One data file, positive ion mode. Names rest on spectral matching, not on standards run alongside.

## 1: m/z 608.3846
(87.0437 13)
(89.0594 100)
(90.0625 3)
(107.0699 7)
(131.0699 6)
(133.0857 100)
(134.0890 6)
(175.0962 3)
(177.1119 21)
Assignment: C26H54O14, [M+NH4]+: HO-PEG13-OH or an isomer (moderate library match). OCCOCCOCCOCCOCCOCCOCCOCCOCCOCCOCCOCCOCCO. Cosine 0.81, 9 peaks. RT 249 s.

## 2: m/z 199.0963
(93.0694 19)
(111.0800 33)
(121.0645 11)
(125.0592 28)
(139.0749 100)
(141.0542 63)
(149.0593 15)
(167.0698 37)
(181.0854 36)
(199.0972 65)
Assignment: C10H15O4+; most likely C10H14O4 as [M+H]+. No structure assigned. RT 225 s.

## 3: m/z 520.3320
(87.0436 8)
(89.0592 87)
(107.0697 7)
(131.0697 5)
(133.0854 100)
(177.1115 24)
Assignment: Peaks explained: 177.1115 C8H17O4+, 133.0854 C6H13O3+, 89.0592 C4H9O2+, 87.0436 C4H7O2+. Level 2: undecaethylene glycol | C22H46O12 | [M+NH4]+ | OCCOCCOCCOCCOCCOCCOCCOCCOCCOCCOCCO. Compound class: Organic oxygen compounds / Organooxygen compounds. RT 228 s.

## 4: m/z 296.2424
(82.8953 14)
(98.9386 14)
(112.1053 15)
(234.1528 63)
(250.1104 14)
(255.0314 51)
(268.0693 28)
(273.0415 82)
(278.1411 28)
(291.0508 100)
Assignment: Unassigned. RT 253 s.

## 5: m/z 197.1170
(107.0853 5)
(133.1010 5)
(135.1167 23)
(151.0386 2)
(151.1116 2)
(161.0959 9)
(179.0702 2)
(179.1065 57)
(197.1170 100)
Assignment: Putatively Loliolide (C11H16O3, [M+H]+): CC1(C)CC(O)CC2(C)OC(=O)C=C12. (Benzofurans). RT 259 s.

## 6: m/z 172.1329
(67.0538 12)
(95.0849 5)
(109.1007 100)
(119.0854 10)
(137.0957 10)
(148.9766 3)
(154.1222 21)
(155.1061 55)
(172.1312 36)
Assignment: Assigned ions: 155.1061 C9H15O2+, 109.1007 C8H13+. Composition C9H18NO2+; not identified further. Class: Lactones. RT 223 s.

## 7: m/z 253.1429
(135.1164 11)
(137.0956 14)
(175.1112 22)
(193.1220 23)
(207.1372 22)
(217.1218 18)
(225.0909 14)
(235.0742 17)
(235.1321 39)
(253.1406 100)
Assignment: Unknown. RT 326 s.

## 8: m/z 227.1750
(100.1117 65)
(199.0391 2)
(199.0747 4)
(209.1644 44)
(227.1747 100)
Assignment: Assigned ions: 209.1644 C12H21N2O+, 100.1117 C6H14N+. Composition C12H23N2O2+; not identified further. RT 281 s.

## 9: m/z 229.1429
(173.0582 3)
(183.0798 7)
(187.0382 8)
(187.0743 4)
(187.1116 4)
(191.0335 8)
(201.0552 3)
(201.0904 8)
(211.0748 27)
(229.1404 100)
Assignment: Unknown. RT 364 s.

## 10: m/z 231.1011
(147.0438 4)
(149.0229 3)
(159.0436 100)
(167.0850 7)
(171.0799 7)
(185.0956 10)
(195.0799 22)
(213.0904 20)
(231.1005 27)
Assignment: Peaks explained: 213.0904 C14H13O2+, 195.0799 C14H11O+, 159.0436 C10H7O2+. Composition C14H15O3+; not identified further. RT 331 s.

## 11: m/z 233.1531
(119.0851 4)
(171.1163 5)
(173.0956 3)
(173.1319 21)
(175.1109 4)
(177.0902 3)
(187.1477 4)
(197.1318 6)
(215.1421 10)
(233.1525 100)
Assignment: Composition C15H21O2+; not identified further. RT 357 s.

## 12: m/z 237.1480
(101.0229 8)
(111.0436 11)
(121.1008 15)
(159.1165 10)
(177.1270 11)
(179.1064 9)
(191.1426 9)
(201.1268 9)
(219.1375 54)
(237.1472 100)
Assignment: Composition C14H21O3+; not identified further. RT 366 s.

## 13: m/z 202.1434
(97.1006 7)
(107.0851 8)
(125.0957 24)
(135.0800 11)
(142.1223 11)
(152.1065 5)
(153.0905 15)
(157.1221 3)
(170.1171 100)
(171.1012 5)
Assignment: Peaks explained: 170.1171 C9H16NO2+, 153.0905 C9H13O2+, 135.0800 C9H11O+, 125.0957 C8H13O+. C10H20NO3+; most likely C10H19NO3 as [M+H]+. No structure assigned. Class: Fatty Acyls. RT 292 s.
Chance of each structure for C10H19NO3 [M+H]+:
- methyl 9-amino-9-oxononanoate, COC(=O)CCCCCCCC(N)=O 0.42
- 10-amino-10-oxodecanoic acid, NC(=O)CCCCCCCCC(=O)O 0.03
- 8-amino-3,6-dimethyl-8-oxooctanoic acid, CC(CCC(C)CC(=O)O)CC(N)=O 0.03
- none of these 0.52

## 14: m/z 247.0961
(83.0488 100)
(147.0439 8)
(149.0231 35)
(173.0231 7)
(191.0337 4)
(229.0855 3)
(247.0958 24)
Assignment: C14H15O4+; most likely C14H14O4 as [M+H]+. No structure assigned. RT 310 s.

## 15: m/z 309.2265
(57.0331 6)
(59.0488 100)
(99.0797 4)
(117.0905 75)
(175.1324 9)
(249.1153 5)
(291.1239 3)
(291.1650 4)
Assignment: Peaks explained: 175.1324 C9H19O3+, 117.0905 C6H13O2+, 59.0488 C3H7O+, 57.0331 C3H5O+. C15H33O6+; most likely C15H32O6 as [M+H]+. No structure assigned. RT 300 s.
Chance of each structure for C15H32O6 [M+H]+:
- PPG (5), CC(O)COC(C)COC(C)COC(C)COC(C)CO 0.30
- CC(O)COCC(C)OC(C)COCC(C)OC(C)CO 0.04
- CC(O)COC(C)COCC(C)OCC(C)OCC(C)O 0.04
- none of these 0.62

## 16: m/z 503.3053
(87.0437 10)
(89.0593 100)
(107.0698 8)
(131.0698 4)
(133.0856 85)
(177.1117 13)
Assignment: Assigned ions: 133.0856 C6H13O3+, 89.0593 C4H9O2+. undecaethylene glycol, C22H46O12, [M+H]+, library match (level 2). SMILES OCCOCCOCCOCCOCCOCCOCCOCCOCCOCCOCCO A positional isomer or stereoisomer could give the same spectrum. RT 230 s.

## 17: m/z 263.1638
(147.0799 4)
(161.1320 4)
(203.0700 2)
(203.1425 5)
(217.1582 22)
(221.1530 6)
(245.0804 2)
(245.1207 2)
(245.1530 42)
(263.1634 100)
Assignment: Main product ions: 245.1530 C16H21O2+, 221.1530 C14H21O2+, 217.1582 C15H21O+. Composition C16H23O3+; not identified further. RT 312 s.

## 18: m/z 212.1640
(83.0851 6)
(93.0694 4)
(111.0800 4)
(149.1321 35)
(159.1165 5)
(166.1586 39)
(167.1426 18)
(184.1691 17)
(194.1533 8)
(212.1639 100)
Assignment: Assigned ions: 167.1426 C11H19O+, 166.1586 C11H20N+, 149.1321 C11H17+. Composition C12H22NO2+; not identified further. RT 344 s.

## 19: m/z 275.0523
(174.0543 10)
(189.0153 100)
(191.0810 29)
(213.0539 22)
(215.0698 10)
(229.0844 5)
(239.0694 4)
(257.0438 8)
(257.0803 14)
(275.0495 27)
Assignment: No confident match or formula. RT 276 s.

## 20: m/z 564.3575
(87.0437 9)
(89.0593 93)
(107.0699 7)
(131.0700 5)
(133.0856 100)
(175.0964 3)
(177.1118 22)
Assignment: Fragment formulas: 177.1118 C8H17O4+, 133.0856 C6H13O3+, 89.0593 C4H9O2+, 87.0437 C4H7O2+. [M+NH4]+ of C24H50O13. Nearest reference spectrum dodecaethylene glycol, OCCOCCOCCOCCOCCOCCOCCOCCOCCOCCOCCOCCO; the fit is partial, so an isomer is as likely. Belongs to Organic oxygen compounds / Organooxygen compounds. RT 237 s.

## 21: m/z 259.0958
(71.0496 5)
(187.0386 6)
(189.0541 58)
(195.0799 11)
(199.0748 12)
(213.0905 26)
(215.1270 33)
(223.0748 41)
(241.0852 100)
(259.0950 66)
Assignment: Peaks explained: 241.0852 C15H13O3+, 223.0748 C15H11O2+, 213.0905 C14H13O2+, 199.0748 C13H11O2+, 195.0799 C14H11O+, 189.0541 C11H9O3+. C15H15O4+; most likely C15H14O4 as [M+H]+. No structure assigned. RT 304 s.

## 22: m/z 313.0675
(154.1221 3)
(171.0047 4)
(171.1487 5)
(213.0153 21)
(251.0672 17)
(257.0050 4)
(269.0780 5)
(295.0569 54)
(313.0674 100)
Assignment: Peaks explained: 295.0569 C15H12NaO5+, 251.0672 C14H12NaO3+, 213.0153 C10H6NaO4+. C15H14NaO6+; most likely C15H14O6 as [M+Na]+. No structure assigned. RT 307 s.

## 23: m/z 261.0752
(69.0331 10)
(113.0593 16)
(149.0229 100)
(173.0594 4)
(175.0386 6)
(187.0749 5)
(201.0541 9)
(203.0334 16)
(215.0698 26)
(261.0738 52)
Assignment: Composition C14H13O5+; not identified further. RT 324 s.

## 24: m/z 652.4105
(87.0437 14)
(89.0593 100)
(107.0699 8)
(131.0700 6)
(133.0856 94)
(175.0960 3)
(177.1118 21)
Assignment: Formula C28H58O15, ion [M+NH4]+. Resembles HO-PEG14-OH (C(COCCO)OCCOCCOCCOCCOCCOCCOCCOCCOCCOCCOCCOCCO) but not peak for peak; possibly an isomer. RT 256 s.

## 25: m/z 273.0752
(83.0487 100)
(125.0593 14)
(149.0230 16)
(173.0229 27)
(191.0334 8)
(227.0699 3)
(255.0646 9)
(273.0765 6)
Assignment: Assigned ions: 255.0646 C15H11O4+, 191.0334 C10H7O4+, 149.0230 C8H5O3+, 125.0593 C7H9O2+, 83.0487 C5H7O+. Composition C15H13O5+; not identified further. RT 309 s.

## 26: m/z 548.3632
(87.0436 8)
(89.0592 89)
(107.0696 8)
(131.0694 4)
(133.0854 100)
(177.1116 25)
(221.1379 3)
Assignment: C24H54NO12+; most likely C24H50O12 as [M+NH4]+. No structure assigned. Class: Organooxygen compounds. RT 229 s.
Chance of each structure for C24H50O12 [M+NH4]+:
- CCOCCOCCOCCOCCOCCOCCOCCOCCOCCOCCOCCO (in silico) 0.13
- none of these 0.87

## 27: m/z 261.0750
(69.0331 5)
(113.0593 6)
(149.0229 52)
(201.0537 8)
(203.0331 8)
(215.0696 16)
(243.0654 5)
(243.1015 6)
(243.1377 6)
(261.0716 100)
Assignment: No annotation. RT 326 s.

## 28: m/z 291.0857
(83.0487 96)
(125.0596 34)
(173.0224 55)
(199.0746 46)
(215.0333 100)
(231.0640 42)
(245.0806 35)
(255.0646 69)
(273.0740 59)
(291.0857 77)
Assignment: C15H15O6+; most likely C15H14O6 as [M+H]+. No structure assigned. RT 304 s.

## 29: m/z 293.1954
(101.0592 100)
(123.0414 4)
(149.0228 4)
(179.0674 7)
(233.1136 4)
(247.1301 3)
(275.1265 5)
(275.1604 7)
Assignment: Composition C14H29O6+; not identified further. RT 336 s.

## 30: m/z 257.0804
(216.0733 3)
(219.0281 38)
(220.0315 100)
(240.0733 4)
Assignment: Not annotated. RT 341 s.

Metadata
Source given for the study: environmental samples
MS platform: LTQ Orbitrap Elite
Run details: material: sea spray aerosol on filter
Dataset: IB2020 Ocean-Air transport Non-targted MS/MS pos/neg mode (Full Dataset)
